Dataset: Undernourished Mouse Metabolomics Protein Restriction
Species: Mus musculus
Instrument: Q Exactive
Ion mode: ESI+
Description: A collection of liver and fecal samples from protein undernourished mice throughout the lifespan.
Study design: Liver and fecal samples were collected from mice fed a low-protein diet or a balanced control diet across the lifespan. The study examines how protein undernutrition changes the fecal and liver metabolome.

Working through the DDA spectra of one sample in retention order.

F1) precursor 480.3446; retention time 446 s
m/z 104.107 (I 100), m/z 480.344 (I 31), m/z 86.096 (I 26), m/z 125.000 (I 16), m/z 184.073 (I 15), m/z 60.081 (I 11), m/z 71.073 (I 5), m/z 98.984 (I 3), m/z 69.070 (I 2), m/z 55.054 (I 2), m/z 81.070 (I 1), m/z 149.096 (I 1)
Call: Composition C24H51NO6P+; not identified further.
Peaks:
  60.081 C3H10N+
  86.096 C5H12N+
  104.107 C5H14NO+
  125.000 C2H6O4P+
  184.073 C5H15NO4P+
  480.344 precursor

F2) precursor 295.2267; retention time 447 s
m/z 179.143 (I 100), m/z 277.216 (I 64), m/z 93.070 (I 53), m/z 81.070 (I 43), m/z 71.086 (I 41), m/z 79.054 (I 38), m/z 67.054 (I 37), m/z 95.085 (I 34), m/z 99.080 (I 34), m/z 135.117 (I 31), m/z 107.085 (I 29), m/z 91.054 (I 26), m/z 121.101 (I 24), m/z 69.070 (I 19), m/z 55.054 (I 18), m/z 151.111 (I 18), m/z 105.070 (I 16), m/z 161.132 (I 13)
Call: Likely formula C18H30O3 ([M+H]+, ion C18H31O3+).
Peaks:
  55.054 C4H7+
  67.054 C5H7+
  69.070 C5H9+
  71.086 C5H11+
  79.054 C6H7+
  81.070 C6H9+
  91.054 C7H7+
  93.070 C7H9+
  95.085 C7H11+
  99.080 C6H11O+
  105.070 C8H9+
  107.085 C8H11+
  121.101 C9H13+
  135.117 C10H15+
  151.111 C10H15O+
  161.132 C12H17+
  179.143 C12H19O+
  277.216 C18H29O2+

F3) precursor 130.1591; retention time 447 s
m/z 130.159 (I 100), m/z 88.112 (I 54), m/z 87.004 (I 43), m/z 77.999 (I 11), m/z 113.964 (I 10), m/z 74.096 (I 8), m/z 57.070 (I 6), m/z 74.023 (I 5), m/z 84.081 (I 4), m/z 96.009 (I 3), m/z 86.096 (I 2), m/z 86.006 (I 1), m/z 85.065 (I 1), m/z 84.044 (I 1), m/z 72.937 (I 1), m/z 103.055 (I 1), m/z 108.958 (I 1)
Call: Composition C8H20N+; not identified further.
Peaks:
  57.070 C4H9+
  74.096 C4H12N+
  88.112 C5H14N+
  130.159 precursor

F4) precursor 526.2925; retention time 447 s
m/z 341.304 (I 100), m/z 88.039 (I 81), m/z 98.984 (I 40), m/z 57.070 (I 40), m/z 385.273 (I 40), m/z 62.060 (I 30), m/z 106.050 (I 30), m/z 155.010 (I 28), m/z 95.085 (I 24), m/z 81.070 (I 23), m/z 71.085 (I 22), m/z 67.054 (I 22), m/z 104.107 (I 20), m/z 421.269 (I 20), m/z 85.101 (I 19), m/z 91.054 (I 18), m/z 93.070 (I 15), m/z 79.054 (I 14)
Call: Fragments are those of a lysophosphatidylethanolamine. Mass fits LPE 22:6, C27H44NO7P, as [M+H]+.
Peaks:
  57.070 C4H9+
  62.060 C2H8NO+
  67.054 C5H7+
  71.085 C5H11+
  79.054 C6H7+
  81.070 C6H9+
  85.101 C6H13+
  88.039 C3H6NO2+
  91.054 C7H7+
  93.070 C7H9+
  95.085 C7H11+
  98.984 H4O4P+
  106.050 C3H8NO3+
  155.010 C3H8O5P+
  341.304 C21H41O3+
  385.273 C25H37O3+

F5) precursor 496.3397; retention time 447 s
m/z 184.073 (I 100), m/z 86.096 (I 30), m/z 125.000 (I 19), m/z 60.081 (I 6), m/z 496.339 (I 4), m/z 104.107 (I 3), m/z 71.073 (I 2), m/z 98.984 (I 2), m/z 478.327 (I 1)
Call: [M+H]+ of LPC 16:0, C24H50NO7P (rule-based lipid annotation).
Peaks:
  60.081 C3H10N+
  86.096 C5H12N+
  125.000 C2H6O4P+
  184.073 C5H15NO4P+
  496.339 precursor

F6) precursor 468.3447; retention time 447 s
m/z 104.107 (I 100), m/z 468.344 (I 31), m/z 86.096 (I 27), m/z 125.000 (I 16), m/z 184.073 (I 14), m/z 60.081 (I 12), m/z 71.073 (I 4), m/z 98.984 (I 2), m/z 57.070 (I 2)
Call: Composition C23H51NO6P+; not identified further. May be an in-source fragment.
Peaks:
  60.081 C3H10N+
  86.096 C5H12N+
  104.107 C5H14NO+
  125.000 C2H6O4P+
  184.073 C5H15NO4P+
  468.344 precursor

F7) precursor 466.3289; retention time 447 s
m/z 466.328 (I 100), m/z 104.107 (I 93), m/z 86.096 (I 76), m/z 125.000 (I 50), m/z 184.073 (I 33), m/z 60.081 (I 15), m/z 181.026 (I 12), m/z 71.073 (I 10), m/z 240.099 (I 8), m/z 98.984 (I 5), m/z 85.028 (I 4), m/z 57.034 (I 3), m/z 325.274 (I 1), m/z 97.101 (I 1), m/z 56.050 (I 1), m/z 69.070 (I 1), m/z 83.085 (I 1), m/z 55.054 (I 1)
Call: Lipid LPC O-15:1 (C23H48NO6P, [M+H]+); chains and positions are not fixed.
Peaks:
  60.081 C3H10N+
  85.028 C4H5O2+
  86.096 C5H12N+
  98.984 H4O4P+
  104.107 C5H14NO+
  125.000 C2H6O4P+
  181.026 C5H10O5P+
  184.073 C5H15NO4P+
  240.099 C8H19NO5P+
  466.328 precursor

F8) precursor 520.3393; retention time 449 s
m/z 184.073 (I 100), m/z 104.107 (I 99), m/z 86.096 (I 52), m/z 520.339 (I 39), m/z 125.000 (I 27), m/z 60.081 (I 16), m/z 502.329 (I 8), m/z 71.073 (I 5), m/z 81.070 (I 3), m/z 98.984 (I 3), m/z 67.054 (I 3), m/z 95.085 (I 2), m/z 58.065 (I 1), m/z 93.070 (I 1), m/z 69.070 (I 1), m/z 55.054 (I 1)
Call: Fragments are those of a lysophosphatidylcholine. Mass fits LPC 18:2, C26H50NO7P, as [M+H]+.
Peaks:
  60.081 C3H10N+
  86.096 C5H12N+
  104.107 C5H14NO+
  125.000 C2H6O4P+
  184.073 C5H15NO4P+
  502.329 C26H49NO6P+
  520.339 precursor
